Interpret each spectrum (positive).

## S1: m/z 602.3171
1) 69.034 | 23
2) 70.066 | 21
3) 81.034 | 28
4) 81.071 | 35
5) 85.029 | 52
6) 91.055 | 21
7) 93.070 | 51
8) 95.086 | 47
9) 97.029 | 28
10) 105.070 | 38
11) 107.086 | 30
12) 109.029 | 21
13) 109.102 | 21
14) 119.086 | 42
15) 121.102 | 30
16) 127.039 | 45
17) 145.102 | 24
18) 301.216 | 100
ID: Ion formula C29H48NO12+; adduct and structure open. (p = 1.00). CE 27.5.
Assigned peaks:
69.034: C4H5O+
81.034: C5H5O+
81.071: C6H9+
85.029: C4H5O2+
91.055: C7H7+
93.070: C7H9+
95.086: C7H11+
97.029: C5H5O2+
105.070: C8H9+
107.086: C8H11+
109.029: C6H5O2+
109.102: C8H13+
119.086: C9H11+
121.102: C9H13+
127.039: C6H7O3+
145.102: C11H13+
301.216: C20H29O2+

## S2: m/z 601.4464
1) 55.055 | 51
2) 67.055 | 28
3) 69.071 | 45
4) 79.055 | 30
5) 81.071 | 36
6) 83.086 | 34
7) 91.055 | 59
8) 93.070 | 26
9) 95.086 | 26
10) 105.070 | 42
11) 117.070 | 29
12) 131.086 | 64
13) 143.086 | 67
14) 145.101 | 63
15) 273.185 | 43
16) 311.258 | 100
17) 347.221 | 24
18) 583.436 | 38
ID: Ion formula C37H61O6+; adduct and structure open. (p = 0.95). CE 27.5.
Assigned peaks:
55.055: C4H7+
67.055: C5H7+
69.071: C5H9+
79.055: C6H7+
81.071: C6H9+
83.086: C6H11+
91.055: C7H7+
93.070: C7H9+
95.086: C7H11+
105.070: C8H9+
117.070: C9H9+
131.086: C10H11+
143.086: C11H11+
145.101: C11H13+
273.185: C18H25O2+
311.258: C19H35O3+
583.436: C37H59O5+

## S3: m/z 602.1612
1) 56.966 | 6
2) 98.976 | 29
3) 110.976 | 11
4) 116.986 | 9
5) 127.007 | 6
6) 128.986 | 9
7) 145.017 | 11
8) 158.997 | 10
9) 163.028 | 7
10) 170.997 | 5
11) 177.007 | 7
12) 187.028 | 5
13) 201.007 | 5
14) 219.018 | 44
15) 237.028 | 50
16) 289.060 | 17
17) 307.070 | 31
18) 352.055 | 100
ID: Not annotated. CE 27.5.

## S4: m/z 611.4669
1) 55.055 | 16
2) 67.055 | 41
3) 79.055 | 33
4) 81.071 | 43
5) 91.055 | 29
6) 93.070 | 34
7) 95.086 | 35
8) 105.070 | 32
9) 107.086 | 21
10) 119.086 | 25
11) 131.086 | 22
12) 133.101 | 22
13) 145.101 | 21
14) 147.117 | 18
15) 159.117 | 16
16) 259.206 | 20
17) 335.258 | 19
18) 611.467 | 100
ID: Ion formula C39H63O5+; adduct and structure open. (p = 0.99). CE 27.5.
Assigned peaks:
55.055: C4H7+
67.055: C5H7+
79.055: C6H7+
81.071: C6H9+
91.055: C7H7+
93.070: C7H9+
95.086: C7H11+
105.070: C8H9+
107.086: C8H11+
119.086: C9H11+
131.086: C10H11+
133.101: C10H13+
145.101: C11H13+
147.117: C11H15+
159.117: C12H15+
259.206: C18H27O+
335.258: C21H35O3+
611.467: C39H63O5+ (precursor)

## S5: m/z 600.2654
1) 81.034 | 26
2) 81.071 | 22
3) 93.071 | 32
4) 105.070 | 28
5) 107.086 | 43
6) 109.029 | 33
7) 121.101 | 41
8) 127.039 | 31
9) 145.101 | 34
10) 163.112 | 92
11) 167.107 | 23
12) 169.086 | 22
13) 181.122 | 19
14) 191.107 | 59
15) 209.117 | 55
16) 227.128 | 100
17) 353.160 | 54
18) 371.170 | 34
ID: Likely formula C28H38O13 ([M+NH4]+, ion C28H42NO13+). (p = 0.98). CE 27.5.
Assigned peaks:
81.034: C5H5O+
81.071: C6H9+
93.071: C7H9+
105.070: C8H9+
107.086: C8H11+
109.029: C6H5O2+
121.101: C9H13+
127.039: C6H7O3+
145.101: C11H13+
163.112: C11H15O+
167.107: C10H15O2+
169.086: C9H13O3+
181.122: C11H17O2+
191.107: C12H15O2+
209.117: C12H17O3+
227.128: C12H19O4+
353.160: C18H25O7+
371.170: C18H27O8+

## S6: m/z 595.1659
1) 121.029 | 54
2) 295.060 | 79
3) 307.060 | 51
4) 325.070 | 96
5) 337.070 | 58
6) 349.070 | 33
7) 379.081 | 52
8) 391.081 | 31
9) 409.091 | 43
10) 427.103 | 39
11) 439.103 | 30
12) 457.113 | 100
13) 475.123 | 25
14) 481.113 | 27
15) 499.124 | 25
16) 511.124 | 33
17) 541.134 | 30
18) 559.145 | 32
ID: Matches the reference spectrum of Vicenin 2. Formula C27H30O15, ion [M+H]+, structure o1c(-c2ccc(O)cc2)cc(=O)c2c(O)c(C3OC(CO)C(O)C(O)C3O)c(O)c(C3OC(CO)C(O)C(O)C3O)c12. (Flavonoids). CE 27.5.
Assigned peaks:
121.029: C7H5O2+
427.103: C22H19O9+
457.113: C23H21O10+
481.113: C25H21O10+
499.124: C25H23O11+
511.124: C26H23O11+
541.134: C27H25O12+
559.145: C27H27O13+

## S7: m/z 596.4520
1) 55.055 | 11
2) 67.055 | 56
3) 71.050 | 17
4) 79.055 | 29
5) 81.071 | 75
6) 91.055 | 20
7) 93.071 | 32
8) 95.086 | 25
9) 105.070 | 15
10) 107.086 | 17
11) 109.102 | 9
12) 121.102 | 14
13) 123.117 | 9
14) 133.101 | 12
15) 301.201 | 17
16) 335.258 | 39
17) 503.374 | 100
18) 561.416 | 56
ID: Likely formula C34H58O7 ([M+NH4]+, ion C34H62NO7+). (p = 0.91). CE 27.5.
Assigned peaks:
55.055: C4H7+
67.055: C5H7+
71.050: C4H7O+
79.055: C6H7+
81.071: C6H9+
91.055: C7H7+
93.071: C7H9+
95.086: C7H11+
105.070: C8H9+
107.086: C8H11+
109.102: C8H13+
121.102: C9H13+
123.117: C9H15+
133.101: C10H13+
301.201: C16H29O5+
503.374: C31H51O5+
561.416: C34H57O6+

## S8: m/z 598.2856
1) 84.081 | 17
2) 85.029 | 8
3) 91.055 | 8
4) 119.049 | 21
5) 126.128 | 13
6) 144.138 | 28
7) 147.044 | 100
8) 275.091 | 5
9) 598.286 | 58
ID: Ion formula C29H44NO12+; adduct and structure open. (p = 0.93). CE 27.5.
Assigned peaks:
84.081: C5H10N+
85.029: C4H5O2+
91.055: C7H7+
119.049: C8H7O+
126.128: C8H16N+
144.138: C8H18NO+
147.044: C9H7O2+
275.091: C15H15O5+
598.286: C29H44NO12+ (precursor)

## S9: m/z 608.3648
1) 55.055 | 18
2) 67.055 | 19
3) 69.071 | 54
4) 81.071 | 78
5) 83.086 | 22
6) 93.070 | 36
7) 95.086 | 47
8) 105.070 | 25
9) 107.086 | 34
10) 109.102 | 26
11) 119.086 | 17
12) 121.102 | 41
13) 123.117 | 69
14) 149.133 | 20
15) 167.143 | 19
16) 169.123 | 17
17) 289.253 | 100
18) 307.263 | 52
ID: Likely formula C29H50O12 ([M+NH4]+, ion C29H54NO12+). (p = 0.96). CE 27.5.
Assigned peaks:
55.055: C4H7+
67.055: C5H7+
69.071: C5H9+
81.071: C6H9+
83.086: C6H11+
93.070: C7H9+
95.086: C7H11+
105.070: C8H9+
107.086: C8H11+
109.102: C8H13+
119.086: C9H11+
121.102: C9H13+
123.117: C9H15+
149.133: C11H17+
167.143: C11H19O+
169.123: C10H17O2+
289.253: C20H33O+
307.263: C20H35O2+

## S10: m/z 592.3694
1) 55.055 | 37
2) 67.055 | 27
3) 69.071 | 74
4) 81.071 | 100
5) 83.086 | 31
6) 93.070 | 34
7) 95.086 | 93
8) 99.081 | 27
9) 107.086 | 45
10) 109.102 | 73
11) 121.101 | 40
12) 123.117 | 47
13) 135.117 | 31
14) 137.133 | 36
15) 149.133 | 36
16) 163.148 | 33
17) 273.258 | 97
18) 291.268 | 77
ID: Ion formula C29H54NO11+; adduct and structure open. Class: Prenol lipids. (p = 0.99). CE 27.5.
Assigned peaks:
55.055: C4H7+
67.055: C5H7+
69.071: C5H9+
81.071: C6H9+
83.086: C6H11+
93.070: C7H9+
95.086: C7H11+
99.081: C6H11O+
107.086: C8H11+
109.102: C8H13+
121.101: C9H13+
123.117: C9H15+
135.117: C10H15+
137.133: C10H17+
149.133: C11H17+
163.148: C12H19+
273.258: C20H33+

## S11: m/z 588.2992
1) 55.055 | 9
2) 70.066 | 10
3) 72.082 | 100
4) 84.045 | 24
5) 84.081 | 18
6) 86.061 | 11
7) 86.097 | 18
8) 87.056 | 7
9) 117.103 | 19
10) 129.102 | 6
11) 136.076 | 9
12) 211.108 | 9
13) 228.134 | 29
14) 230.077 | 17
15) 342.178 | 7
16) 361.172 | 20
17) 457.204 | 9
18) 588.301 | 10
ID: Likely formula C24H41N7O10 ([M+H]+, ion C24H42N7O10+). Class: Carboxylic acids and derivatives. (p = 0.99). CE 27.5.
Assigned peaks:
55.055: C4H7+
70.066: C4H8N+
72.082: C4H10N+
84.045: C4H6NO+
84.081: C5H10N+
86.061: C4H8NO+
86.097: C5H12N+
87.056: C3H7N2O+
117.103: C5H13N2O+
129.102: C6H13N2O+
136.076: C8H10NO+
211.108: C10H15N2O3+
228.134: C10H18N3O3+
230.077: C8H12N3O5+
457.204: C18H29N6O8+
588.301: C24H42N7O10+ (precursor)

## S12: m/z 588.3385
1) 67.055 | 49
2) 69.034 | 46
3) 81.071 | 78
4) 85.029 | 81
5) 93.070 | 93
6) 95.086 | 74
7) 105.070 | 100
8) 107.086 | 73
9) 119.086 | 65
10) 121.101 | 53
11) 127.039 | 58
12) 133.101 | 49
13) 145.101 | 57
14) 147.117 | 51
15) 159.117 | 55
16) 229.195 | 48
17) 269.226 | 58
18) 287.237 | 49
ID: Ion formula C29H50NO11+; adduct and structure open. Class: Prenol lipids. (p = 1.00). CE 27.5.
Assigned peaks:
67.055: C5H7+
69.034: C4H5O+
81.071: C6H9+
85.029: C4H5O2+
93.070: C7H9+
95.086: C7H11+
105.070: C8H9+
107.086: C8H11+
119.086: C9H11+
121.101: C9H13+
127.039: C6H7O3+
133.101: C10H13+
145.101: C11H13+
147.117: C11H15+
159.117: C12H15+
229.195: C17H25+

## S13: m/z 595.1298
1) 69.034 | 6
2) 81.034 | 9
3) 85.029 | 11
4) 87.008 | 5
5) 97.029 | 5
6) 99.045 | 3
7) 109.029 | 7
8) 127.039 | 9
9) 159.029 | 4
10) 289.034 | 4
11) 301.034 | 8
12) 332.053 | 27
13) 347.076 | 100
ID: Likely formula C26H26O16 ([M+H]+, ion C26H27O16+). Class: Flavonoids. (p = 0.97). CE 27.5.
Assigned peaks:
69.034: C4H5O+
81.034: C5H5O+
85.029: C4H5O2+
87.008: C3H3O3+
97.029: C5H5O2+
109.029: C6H5O2+
127.039: C6H7O3+
159.029: C6H7O5+
301.034: C15H9O7+
347.076: C17H15O8+

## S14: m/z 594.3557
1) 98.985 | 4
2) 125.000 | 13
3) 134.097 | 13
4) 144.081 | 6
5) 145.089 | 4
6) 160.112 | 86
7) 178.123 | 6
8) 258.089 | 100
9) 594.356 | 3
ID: Level 4: C32H52NO7P | [M+H]+. CE 27.5.
Assigned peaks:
125.000: C2H6O4P+
134.097: C9H12N+
144.081: C10H10N+
160.112: C11H14N+
178.123: C11H16NO+
258.089: C11H17NO4P+
594.356: C32H53NO7P+ (precursor)

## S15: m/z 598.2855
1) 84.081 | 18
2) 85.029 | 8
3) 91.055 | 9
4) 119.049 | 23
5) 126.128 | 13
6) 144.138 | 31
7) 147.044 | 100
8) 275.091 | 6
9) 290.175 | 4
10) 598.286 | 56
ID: Ion formula C29H44NO12+; adduct and structure open. (p = 0.93). CE 27.5.
Assigned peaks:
84.081: C5H10N+
85.029: C4H5O2+
91.055: C7H7+
119.049: C8H7O+
126.128: C8H16N+
144.138: C8H18NO+
147.044: C9H7O2+
275.091: C15H15O5+
598.286: C29H44NO12+ (precursor)

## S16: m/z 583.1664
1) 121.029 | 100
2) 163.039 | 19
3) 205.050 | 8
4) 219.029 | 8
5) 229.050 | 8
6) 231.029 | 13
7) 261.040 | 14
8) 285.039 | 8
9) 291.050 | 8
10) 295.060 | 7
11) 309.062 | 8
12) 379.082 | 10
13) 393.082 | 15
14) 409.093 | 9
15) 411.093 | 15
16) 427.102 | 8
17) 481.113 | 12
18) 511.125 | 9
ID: Likely formula C26H30O15 ([M+H]+, ion C26H31O15+). (p = 0.94). CE 27.5.
Assigned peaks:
121.029: C7H5O2+
163.039: C9H7O3+
205.050: C11H9O4+
219.029: C11H7O5+
229.050: C13H9O4+
231.029: C12H7O5+
261.040: C13H9O6+
285.039: C15H9O6+
291.050: C14H11O7+
295.060: C17H11O5+
309.062: C14H13O8+
393.082: C18H17O10+
411.093: C18H19O11+
511.125: C26H23O11+
Chance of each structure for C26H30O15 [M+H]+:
O=C(CC(=O)c1c(O)c(C2OCC(O)C(O)C2O)c(O)c(C2OC(CO)C(O)C(O)C2O)c1O)c1ccc(O)cc1 0.12
something else 0.88

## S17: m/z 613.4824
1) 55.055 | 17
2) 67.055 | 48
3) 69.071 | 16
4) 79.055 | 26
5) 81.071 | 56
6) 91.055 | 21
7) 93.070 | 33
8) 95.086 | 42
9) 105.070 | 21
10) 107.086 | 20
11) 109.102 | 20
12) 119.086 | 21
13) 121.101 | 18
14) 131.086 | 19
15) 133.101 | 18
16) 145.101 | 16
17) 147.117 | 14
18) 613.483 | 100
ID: Likely formula C39H64O5 ([M+H]+, ion C39H65O5+). Class: Glycerolipids. (p = 0.98). CE 27.5.
Assigned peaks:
55.055: C4H7+
67.055: C5H7+
69.071: C5H9+
79.055: C6H7+
81.071: C6H9+
91.055: C7H7+
93.070: C7H9+
95.086: C7H11+
105.070: C8H9+
107.086: C8H11+
109.102: C8H13+
119.086: C9H11+
121.101: C9H13+
131.086: C10H11+
133.101: C10H13+
145.101: C11H13+
147.117: C11H15+
613.483: C39H65O5+ (precursor)

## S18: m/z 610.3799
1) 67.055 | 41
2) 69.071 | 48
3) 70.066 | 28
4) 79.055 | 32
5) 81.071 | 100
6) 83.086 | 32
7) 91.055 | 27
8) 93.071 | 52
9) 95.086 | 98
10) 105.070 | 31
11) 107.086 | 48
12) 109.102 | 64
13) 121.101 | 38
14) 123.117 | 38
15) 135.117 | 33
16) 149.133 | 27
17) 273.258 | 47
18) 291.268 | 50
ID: Ion formula C29H56NO12+; adduct and structure open. (p = 0.97). CE 27.5.
Assigned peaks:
67.055: C5H7+
69.071: C5H9+
79.055: C6H7+
81.071: C6H9+
83.086: C6H11+
91.055: C7H7+
93.071: C7H9+
95.086: C7H11+
105.070: C8H9+
107.086: C8H11+
109.102: C8H13+
121.101: C9H13+
123.117: C9H15+
135.117: C10H15+
149.133: C11H17+
273.258: C20H33+
291.268: C20H35O+

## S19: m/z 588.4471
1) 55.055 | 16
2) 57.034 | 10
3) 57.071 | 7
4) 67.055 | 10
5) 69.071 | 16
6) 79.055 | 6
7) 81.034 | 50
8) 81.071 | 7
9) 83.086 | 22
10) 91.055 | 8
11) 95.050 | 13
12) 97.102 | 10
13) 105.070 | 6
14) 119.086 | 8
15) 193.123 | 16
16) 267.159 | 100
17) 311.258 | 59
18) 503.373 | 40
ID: Likely formula C32H58O8 ([M+NH4]+, ion C32H62NO8+). (p = 0.92). CE 27.5.
Assigned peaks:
55.055: C4H7+
57.034: C3H5O+
57.071: C4H9+
67.055: C5H7+
69.071: C5H9+
79.055: C6H7+
81.034: C5H5O+
81.071: C6H9+
83.086: C6H11+
91.055: C7H7+
95.050: C6H7O+
97.102: C7H13+
105.070: C8H9+
119.086: C9H11+
193.123: C12H17O2+
267.159: C15H23O4+
311.258: C19H35O3+
503.373: C31H51O5+

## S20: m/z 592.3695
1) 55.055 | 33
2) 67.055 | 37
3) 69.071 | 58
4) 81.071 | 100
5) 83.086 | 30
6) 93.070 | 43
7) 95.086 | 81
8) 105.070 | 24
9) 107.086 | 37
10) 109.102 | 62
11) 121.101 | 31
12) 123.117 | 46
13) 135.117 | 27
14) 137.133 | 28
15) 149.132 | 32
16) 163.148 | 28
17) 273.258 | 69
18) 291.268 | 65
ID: Likely formula C29H50O11 ([M+NH4]+, ion C29H54NO11+). Class: Prenol lipids. (p = 0.99). CE 27.5.
Assigned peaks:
55.055: C4H7+
67.055: C5H7+
69.071: C5H9+
81.071: C6H9+
83.086: C6H11+
93.070: C7H9+
95.086: C7H11+
105.070: C8H9+
107.086: C8H11+
109.102: C8H13+
121.101: C9H13+
123.117: C9H15+
135.117: C10H15+
137.133: C10H17+
149.132: C11H17+
163.148: C12H19+
273.258: C20H33+
291.268: C20H35O+

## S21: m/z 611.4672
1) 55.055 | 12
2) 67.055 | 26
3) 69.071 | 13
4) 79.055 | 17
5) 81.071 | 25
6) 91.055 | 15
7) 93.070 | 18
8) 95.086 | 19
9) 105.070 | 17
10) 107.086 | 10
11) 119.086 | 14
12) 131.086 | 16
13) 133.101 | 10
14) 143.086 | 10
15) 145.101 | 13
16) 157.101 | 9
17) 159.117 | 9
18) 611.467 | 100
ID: Ion formula C39H63O5+; adduct and structure open. (p = 0.99). CE 27.5.
Assigned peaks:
55.055: C4H7+
67.055: C5H7+
69.071: C5H9+
79.055: C6H7+
81.071: C6H9+
91.055: C7H7+
93.070: C7H9+
95.086: C7H11+
105.070: C8H9+
107.086: C8H11+
119.086: C9H11+
131.086: C10H11+
133.101: C10H13+
143.086: C11H11+
145.101: C11H13+
157.101: C12H13+
159.117: C12H15+
611.467: C39H63O5+ (precursor)

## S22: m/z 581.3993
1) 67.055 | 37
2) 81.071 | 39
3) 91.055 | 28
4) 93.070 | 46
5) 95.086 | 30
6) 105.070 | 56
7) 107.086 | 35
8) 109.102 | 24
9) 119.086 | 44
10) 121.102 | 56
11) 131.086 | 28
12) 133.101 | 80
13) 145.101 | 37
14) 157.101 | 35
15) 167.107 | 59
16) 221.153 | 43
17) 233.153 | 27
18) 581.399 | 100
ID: Likely formula C40H52O3 ([M+H]+, ion C40H53O3+). (p = 0.76). CE 27.5.
Assigned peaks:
67.055: C5H7+
81.071: C6H9+
91.055: C7H7+
93.070: C7H9+
95.086: C7H11+
105.070: C8H9+
107.086: C8H11+
109.102: C8H13+
119.086: C9H11+
121.102: C9H13+
131.086: C10H11+
133.101: C10H13+
145.101: C11H13+
157.101: C12H13+
167.107: C10H15O2+
581.399: C40H53O3+ (precursor)

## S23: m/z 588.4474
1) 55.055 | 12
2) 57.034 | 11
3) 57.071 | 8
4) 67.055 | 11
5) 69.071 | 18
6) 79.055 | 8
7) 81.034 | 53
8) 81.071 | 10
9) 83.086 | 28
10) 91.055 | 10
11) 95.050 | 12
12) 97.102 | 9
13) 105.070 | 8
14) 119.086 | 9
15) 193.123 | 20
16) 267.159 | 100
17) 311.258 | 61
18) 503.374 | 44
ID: Likely formula C32H58O8 ([M+NH4]+, ion C32H62NO8+). (p = 0.92). CE 27.5.
Assigned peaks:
55.055: C4H7+
57.034: C3H5O+
57.071: C4H9+
67.055: C5H7+
69.071: C5H9+
79.055: C6H7+
81.034: C5H5O+
81.071: C6H9+
83.086: C6H11+
91.055: C7H7+
95.050: C6H7O+
97.102: C7H13+
105.070: C8H9+
119.086: C9H11+
193.123: C12H17O2+
267.159: C15H23O4+
311.258: C19H35O3+
503.374: C31H51O5+

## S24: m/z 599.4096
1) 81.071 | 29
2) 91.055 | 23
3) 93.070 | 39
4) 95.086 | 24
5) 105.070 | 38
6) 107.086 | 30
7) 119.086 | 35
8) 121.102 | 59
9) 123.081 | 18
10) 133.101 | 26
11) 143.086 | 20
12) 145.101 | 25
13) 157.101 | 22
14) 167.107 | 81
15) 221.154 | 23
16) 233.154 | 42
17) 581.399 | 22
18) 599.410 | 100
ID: Ion formula C40H55O4+; adduct and structure open. Class: Prenol lipids. (p = 0.94). CE 27.5.
Assigned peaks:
81.071: C6H9+
91.055: C7H7+
93.070: C7H9+
95.086: C7H11+
105.070: C8H9+
107.086: C8H11+
119.086: C9H11+
121.102: C9H13+
123.081: C8H11O+
133.101: C10H13+
143.086: C11H11+
145.101: C11H13+
157.101: C12H13+
167.107: C10H15O2+
221.154: C14H21O2+
233.154: C15H21O2+
581.399: C40H53O3+
599.410: C40H55O4+ (precursor)

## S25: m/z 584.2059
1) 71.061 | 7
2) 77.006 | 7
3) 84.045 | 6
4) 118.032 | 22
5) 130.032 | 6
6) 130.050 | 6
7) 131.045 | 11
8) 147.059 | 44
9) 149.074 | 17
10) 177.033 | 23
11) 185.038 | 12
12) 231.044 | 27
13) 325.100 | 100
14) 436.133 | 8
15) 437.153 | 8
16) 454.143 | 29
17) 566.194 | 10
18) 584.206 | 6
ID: Likely formula C21H37N5O10S2 ([M+H]+, ion C21H38N5O10S2+). (p = 0.94). CE 27.5.
Assigned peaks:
71.061: C3H7N2+
77.006: C2H5OS+
84.045: C4H6NO+
118.032: C4H8NOS+
130.032: C5H8NOS+
130.050: C5H8NO3+
131.045: C4H7N2O3+
147.059: C5H11N2OS+
149.074: C5H13N2OS+
177.033: C5H9N2O3S+
185.038: C7H9N2O2S+
231.044: C8H11N2O4S+
325.100: C9H17N4O9+
454.143: C15H28N5O7S2+
584.206: C21H38N5O10S2+ (precursor)
Chance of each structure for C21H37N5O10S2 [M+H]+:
CC(C)(CO)C(O)C(=O)NCCC(=O)NCCSSCC(NC(=O)CCC(N)C(=O)O)C(=O)NCC(=O)O (in silico) 0.23
something else 0.77

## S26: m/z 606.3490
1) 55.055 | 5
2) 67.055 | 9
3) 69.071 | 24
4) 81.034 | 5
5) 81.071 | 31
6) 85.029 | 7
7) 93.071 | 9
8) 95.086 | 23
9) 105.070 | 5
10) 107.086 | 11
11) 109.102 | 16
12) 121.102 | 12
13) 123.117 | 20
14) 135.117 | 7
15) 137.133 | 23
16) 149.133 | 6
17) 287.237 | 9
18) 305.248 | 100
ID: Likely formula C29H48O12 ([M+NH4]+, ion C29H52NO12+). (p = 0.96). CE 27.5.
Assigned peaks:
55.055: C4H7+
67.055: C5H7+
69.071: C5H9+
81.034: C5H5O+
81.071: C6H9+
85.029: C4H5O2+
93.071: C7H9+
95.086: C7H11+
105.070: C8H9+
107.086: C8H11+
109.102: C8H13+
121.102: C9H13+
123.117: C9H15+
135.117: C10H15+
137.133: C10H17+
149.133: C11H17+
287.237: C20H31O+
305.248: C20H33O2+

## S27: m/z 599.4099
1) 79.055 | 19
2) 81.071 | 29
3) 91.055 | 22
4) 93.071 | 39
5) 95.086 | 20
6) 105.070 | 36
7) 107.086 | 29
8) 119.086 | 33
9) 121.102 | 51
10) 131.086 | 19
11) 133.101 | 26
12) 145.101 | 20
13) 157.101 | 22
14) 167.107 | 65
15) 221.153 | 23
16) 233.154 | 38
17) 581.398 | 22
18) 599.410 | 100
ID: Ion formula C40H55O4+; adduct and structure open. Class: Prenol lipids. (p = 0.94). CE 27.5.
Assigned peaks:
79.055: C6H7+
81.071: C6H9+
91.055: C7H7+
93.071: C7H9+
95.086: C7H11+
105.070: C8H9+
107.086: C8H11+
119.086: C9H11+
121.102: C9H13+
131.086: C10H11+
133.101: C10H13+
145.101: C11H13+
157.101: C12H13+
167.107: C10H15O2+
221.153: C14H21O2+
233.154: C15H21O2+
599.410: C40H55O4+ (precursor)

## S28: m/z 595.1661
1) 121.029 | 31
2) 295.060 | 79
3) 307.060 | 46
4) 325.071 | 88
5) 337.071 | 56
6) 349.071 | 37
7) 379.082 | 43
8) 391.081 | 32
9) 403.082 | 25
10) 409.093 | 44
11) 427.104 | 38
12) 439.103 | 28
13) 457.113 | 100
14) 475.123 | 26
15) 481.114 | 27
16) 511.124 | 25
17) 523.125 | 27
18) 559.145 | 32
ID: [M+H]+, C27H30O15, O=c1cc(-c2ccc(O)cc2)oc2c(C3OC(CO)C(O)C(O)C3O)c(O)c(C3OC(CO)C(O)C(O)C3O)c(O)c12, Vicenin 2 [level 2] The isomer 5,7-dihydroxy-3-(4-hydroxyphenyl)-6,8-bis[3,4,5-trihydroxy-6-(hydroxymethyl)oxan-2-yl]chromen-4-one (O=c1c(-c2ccc(O)cc2)coc2c(C3OC(CO)C(O)C(O)C3O)c(O)c(C3OC(CO)C(O)C(O)C3O)c(O)c12) fits about as well. Compound class: Flavonoids. CE 27.5.
Assigned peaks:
121.029: C7H5O2+
295.060: C17H11O5+
307.060: C18H11O5+
325.071: C18H13O6+
427.104: C22H19O9+
457.113: C23H21O10+
481.114: C25H21O10+
511.124: C26H23O11+
523.125: C27H23O11+
559.145: C27H27O13+

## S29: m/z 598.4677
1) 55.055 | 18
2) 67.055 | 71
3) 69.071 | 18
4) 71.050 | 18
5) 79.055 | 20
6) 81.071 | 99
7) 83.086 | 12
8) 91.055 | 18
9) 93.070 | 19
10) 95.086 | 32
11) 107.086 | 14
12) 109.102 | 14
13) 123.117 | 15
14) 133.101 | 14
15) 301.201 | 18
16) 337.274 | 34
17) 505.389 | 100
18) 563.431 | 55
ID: Likely formula C34H60O7 ([M+NH4]+, ion C34H64NO7+). (p = 0.97). CE 27.5.
Assigned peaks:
55.055: C4H7+
67.055: C5H7+
69.071: C5H9+
71.050: C4H7O+
79.055: C6H7+
81.071: C6H9+
83.086: C6H11+
91.055: C7H7+
93.070: C7H9+
95.086: C7H11+
107.086: C8H11+
109.102: C8H13+
123.117: C9H15+
133.101: C10H13+
505.389: C31H53O5+
563.431: C34H59O6+

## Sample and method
Species named by the depositors: Sedum alfredii
Instrument: Q Exactive
Title: Reference metabolome of Sedum alfredii, several tissues, redundant spectra removed
